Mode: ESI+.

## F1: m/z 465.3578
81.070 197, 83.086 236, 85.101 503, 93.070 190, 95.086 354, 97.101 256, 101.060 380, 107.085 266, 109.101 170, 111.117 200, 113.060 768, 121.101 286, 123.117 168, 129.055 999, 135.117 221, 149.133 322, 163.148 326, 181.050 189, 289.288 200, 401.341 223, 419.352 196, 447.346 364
Ion formula C28H49O5+; adduct and structure open. Estimated probability 0.92. Eluted at 352 s.
Assigned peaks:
  447.346 C28H47O4+
  419.352 C27H47O3+
  401.341 C27H45O2+
  289.288 C21H37+
  181.050 C9H9O4+
  163.148 C12H19+
  149.133 C11H17+
  135.117 C10H15+
  129.055 C6H9O3+
  123.117 C9H15+
  121.101 C9H13+
  113.060 C6H9O2+
  111.117 C8H15+
  109.101 C8H13+
  107.085 C8H11+
  101.060 C5H9O2+
  97.101 C7H13+
  95.086 C7H11+
  93.070 C7H9+
  85.101 C6H13+
  83.086 C6H11+
  81.070 C6H9+

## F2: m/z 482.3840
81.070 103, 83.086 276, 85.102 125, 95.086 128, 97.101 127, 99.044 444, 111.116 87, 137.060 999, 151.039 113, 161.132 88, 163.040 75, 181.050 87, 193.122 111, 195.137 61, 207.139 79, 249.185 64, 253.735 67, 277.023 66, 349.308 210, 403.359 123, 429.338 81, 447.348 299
C28H52NO5+; most likely C28H48O5 as [M+NH4]+. No structure assigned. Estimated probability 0.95. Eluted at 362 s.
Assigned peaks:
  447.348 C28H47O4+
  403.359 C27H47O2+
  249.185 C16H25O2+
  207.139 C13H19O2+
  193.122 C12H17O2+
  181.050 C9H9O4+
  163.040 C9H7O3+
  161.132 C12H17+
  151.039 C8H7O3+
  137.060 C8H9O2+
  111.116 C8H15+
  99.044 C5H7O2+
  97.101 C7H13+
  95.086 C7H11+
  85.102 C6H13+
  83.086 C6H11+
  81.070 C6H9+

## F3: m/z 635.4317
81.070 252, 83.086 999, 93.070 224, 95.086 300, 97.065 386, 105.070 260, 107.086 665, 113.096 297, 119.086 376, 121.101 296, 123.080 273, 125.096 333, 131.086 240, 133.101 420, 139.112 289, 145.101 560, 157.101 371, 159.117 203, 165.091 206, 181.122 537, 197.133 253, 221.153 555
Ion C40H59O6+; neutral C40H58O6, RDBE 12; structure open. Eluted at 317 s.
Assigned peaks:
  221.153 C14H21O2+
  197.133 C15H17+
  181.122 C11H17O2+
  165.091 C10H13O2+
  159.117 C12H15+
  157.101 C12H13+
  145.101 C11H13+
  139.112 C9H15O+
  133.101 C10H13+
  131.086 C10H11+
  125.096 C8H13O+
  123.080 C8H11O+
  121.101 C9H13+
  119.086 C9H11+
  113.096 C7H13O+
  107.086 C8H11+
  105.070 C8H9+
  97.065 C6H9O+
  95.086 C7H11+
  93.070 C7H9+
  83.086 C6H11+
  81.070 C6H9+

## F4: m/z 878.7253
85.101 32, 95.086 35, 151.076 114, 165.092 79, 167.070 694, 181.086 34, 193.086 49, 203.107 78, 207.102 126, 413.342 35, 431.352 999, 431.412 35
Ion formula C56H96NO6+; adduct and structure open. This ion alone may not settle the call. Estimated probability 0.95. Eluted at 394 s.
Assigned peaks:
  431.352 C28H47O3+
  207.102 C12H15O3+
  203.107 C13H15O2+
  193.086 C11H13O3+
  167.070 C9H11O3+
  165.092 C10H13O2+
  151.076 C9H11O2+

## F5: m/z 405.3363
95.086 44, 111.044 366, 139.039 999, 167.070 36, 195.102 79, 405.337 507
Ion formula C26H45O3+; adduct and structure open. Estimated probability 0.99. Eluted at 346 s.
Assigned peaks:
  405.337 C26H45O3+ (precursor)
  195.102 C11H15O3+
  139.039 C7H7O3+
  111.044 C6H7O2+
  95.086 C7H11+

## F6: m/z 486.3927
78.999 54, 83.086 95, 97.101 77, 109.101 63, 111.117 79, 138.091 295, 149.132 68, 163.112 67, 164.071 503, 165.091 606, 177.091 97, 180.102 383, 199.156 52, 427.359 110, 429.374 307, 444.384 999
Ion formula C31H52NO3+; adduct and structure open. Estimated probability 0.91. Eluted at 418 s.
Assigned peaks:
  444.384 C29H50NO2+
  429.374 C29H49O2+
  427.359 C29H47O2+
  180.102 C10H14NO2+
  177.091 C11H13O2+
  165.091 C10H13O2+
  164.071 C9H10NO2+
  163.112 C11H15O+
  149.132 C11H17+
  138.091 C8H12NO+
  111.117 C8H15+
  109.101 C8H13+
  97.101 C7H13+
  83.086 C6H11+

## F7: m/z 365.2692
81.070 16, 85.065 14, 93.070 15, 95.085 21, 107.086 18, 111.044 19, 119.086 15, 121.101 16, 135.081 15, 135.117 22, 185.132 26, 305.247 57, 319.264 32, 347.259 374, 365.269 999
C22H37O4+; most likely C22H36O4 as [M+H]+. No structure assigned. Estimated probability 0.77. Eluted at 315 s.
Assigned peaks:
  365.269 C22H37O4+ (precursor)
  347.259 C22H35O3+
  319.264 C21H35O2+
  305.247 C20H33O2+
  185.132 C14H17+
  135.117 C10H15+
  121.101 C9H13+
  119.086 C9H11+
  111.044 C6H7O2+
  107.086 C8H11+
  95.085 C7H11+
  93.070 C7H9+
  81.070 C6H9+

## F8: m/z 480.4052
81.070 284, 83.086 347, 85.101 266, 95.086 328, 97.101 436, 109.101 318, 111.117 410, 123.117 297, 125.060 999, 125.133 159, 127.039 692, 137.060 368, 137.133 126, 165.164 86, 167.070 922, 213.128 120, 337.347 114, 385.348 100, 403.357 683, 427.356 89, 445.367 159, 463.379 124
C29H54NO4+; most likely C29H50O4 as [M+NH4]+. No structure assigned. Estimated probability 0.98. Eluted at 375 s.
Possible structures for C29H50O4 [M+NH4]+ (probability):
  Alpha-Tocospiro A, CC(=O)C1(O)C(C)=C(C)C(=O)C12CCC(C)(CCCC(C)CCCC(C)CCCC(C)C)O2: 0.34
  not listed: 0.66
Assigned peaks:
  463.379 C29H51O4+
  445.367 C29H49O3+
  427.356 C29H47O2+
  403.357 C27H47O2+
  385.348 C27H45O+
  337.347 C23H45O+
  213.128 C15H17O+
  167.070 C9H11O3+
  165.164 C12H21+
  137.133 C10H17+
  137.060 C8H9O2+
  127.039 C6H7O3+
  125.133 C9H17+
  125.060 C7H9O2+
  123.117 C9H15+
  111.117 C8H15+
  109.101 C8H13+
  97.101 C7H13+
  95.086 C7H11+
  85.101 C6H13+
  83.086 C6H11+
  81.070 C6H9+

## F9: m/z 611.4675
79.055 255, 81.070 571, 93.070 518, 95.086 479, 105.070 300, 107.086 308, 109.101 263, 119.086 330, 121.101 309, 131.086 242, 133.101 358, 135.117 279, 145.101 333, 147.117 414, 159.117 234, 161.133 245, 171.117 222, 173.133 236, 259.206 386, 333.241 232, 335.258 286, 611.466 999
Ion formula C39H63O5+; adduct and structure open. Estimated probability 0.99. Eluted at 344 s.
Assigned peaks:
  611.466 C39H63O5+ (precursor)
  335.258 C21H35O3+
  259.206 C18H27O+
  173.133 C13H17+
  171.117 C13H15+
  161.133 C12H17+
  159.117 C12H15+
  147.117 C11H15+
  145.101 C11H13+
  135.117 C10H15+
  133.101 C10H13+
  131.086 C10H11+
  121.101 C9H13+
  119.086 C9H11+
  109.101 C8H13+
  107.086 C8H11+
  105.070 C8H9+
  95.086 C7H11+
  93.070 C7H9+
  81.070 C6H9+
  79.055 C6H7+

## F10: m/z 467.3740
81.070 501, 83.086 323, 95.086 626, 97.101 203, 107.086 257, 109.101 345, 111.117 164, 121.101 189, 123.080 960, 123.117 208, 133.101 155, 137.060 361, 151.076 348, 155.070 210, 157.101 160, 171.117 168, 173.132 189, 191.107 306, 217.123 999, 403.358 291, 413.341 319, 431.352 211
Level 4: C28H51O5+. Eluted at 337 s.
Assigned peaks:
  431.352 C28H47O3+
  413.341 C28H45O2+
  403.358 C27H47O2+
  217.123 C14H17O2+
  191.107 C12H15O2+
  173.132 C13H17+
  171.117 C13H15+
  157.101 C12H13+
  155.070 C8H11O3+
  151.076 C9H11O2+
  137.060 C8H9O2+
  133.101 C10H13+
  123.117 C9H15+
  123.080 C8H11O+
  121.101 C9H13+
  111.117 C8H15+
  109.101 C8H13+
  107.086 C8H11+
  97.101 C7H13+
  95.086 C7H11+
  83.086 C6H11+
  81.070 C6H9+

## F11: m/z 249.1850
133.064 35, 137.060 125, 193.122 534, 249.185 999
Ion formula C16H25O2+; adduct and structure open. May be an in-source fragment. Estimated probability 1.00. Eluted at 313 s.
Assigned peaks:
  249.185 C16H25O2+ (precursor)
  193.122 C12H17O2+
  137.060 C8H9O2+
  133.064 C9H9O+

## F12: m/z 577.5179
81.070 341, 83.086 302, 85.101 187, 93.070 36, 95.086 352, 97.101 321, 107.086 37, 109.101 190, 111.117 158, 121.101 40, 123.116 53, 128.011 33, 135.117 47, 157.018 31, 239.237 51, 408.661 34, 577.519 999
Ion formula C37H69O4+; adduct and structure open. Class: Glycerolipids. Estimated probability 1.00. Eluted at 328 s.
Assigned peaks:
  577.519 C37H69O4+ (precursor)
  239.237 C16H31O+
  135.117 C10H15+
  123.116 C9H15+
  121.101 C9H13+
  111.117 C8H15+
  109.101 C8H13+
  107.086 C8H11+
  97.101 C7H13+
  95.086 C7H11+
  93.070 C7H9+
  85.101 C6H13+
  83.086 C6H11+
  81.070 C6H9+

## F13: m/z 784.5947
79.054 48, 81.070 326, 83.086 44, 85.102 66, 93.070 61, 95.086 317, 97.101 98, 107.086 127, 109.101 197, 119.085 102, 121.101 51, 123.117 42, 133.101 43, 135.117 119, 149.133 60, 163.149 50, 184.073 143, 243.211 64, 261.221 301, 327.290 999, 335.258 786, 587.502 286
Fragments are those of a monogalactosyldiacylglycerol. Mass fits MGDG 17:0_18:3, C44H78O10, as [M+NH4]+. Eluted at 416 s.
Assigned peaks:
  587.502 C38H67O4+
  335.258 C21H35O3+
  327.290 C20H39O3+
  261.221 C18H29O+
  243.211 C18H27+
  149.133 C11H17+
  135.117 C10H15+
  133.101 C10H13+
  123.117 C9H15+
  121.101 C9H13+
  119.085 C9H11+
  109.101 C8H13+
  107.086 C8H11+
  97.101 C7H13+
  95.086 C7H11+
  93.070 C7H9+
  85.102 C6H13+
  83.086 C6H11+
  81.070 C6H9+
  79.054 C6H7+

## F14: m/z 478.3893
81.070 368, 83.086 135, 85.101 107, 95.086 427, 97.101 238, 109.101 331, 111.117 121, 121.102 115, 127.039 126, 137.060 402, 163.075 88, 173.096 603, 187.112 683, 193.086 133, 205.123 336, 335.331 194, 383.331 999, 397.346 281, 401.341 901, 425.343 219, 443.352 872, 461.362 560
Ion formula C29H52NO4+; adduct and structure open. Estimated probability 0.98. Eluted at 361 s.
Assigned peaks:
  461.362 C29H49O4+
  443.352 C29H47O3+
  425.343 C29H45O2+
  401.341 C27H45O2+
  397.346 C28H45O+
  383.331 C27H43O+
  335.331 C23H43O+
  205.123 C13H17O2+
  193.086 C11H13O3+
  187.112 C13H15O+
  173.096 C12H13O+
  163.075 C10H11O2+
  137.060 C8H9O2+
  127.039 C6H7O3+
  121.102 C9H13+
  111.117 C8H15+
  109.101 C8H13+
  97.101 C7H13+
  95.086 C7H11+
  85.101 C6H13+
  83.086 C6H11+
  81.070 C6H9+

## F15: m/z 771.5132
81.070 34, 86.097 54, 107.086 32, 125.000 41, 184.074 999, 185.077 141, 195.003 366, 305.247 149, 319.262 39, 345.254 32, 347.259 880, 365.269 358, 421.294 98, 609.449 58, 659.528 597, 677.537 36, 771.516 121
Unassigned. Eluted at 326 s.

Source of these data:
Organism or sample type: Cucumis melo
Mass spectrometer: Q Exactive
Treatment: Pseudomonas 1606 and 3610 together
Material: leaf 5
Dataset: bacterized plants
Keywords: Bacterized plants
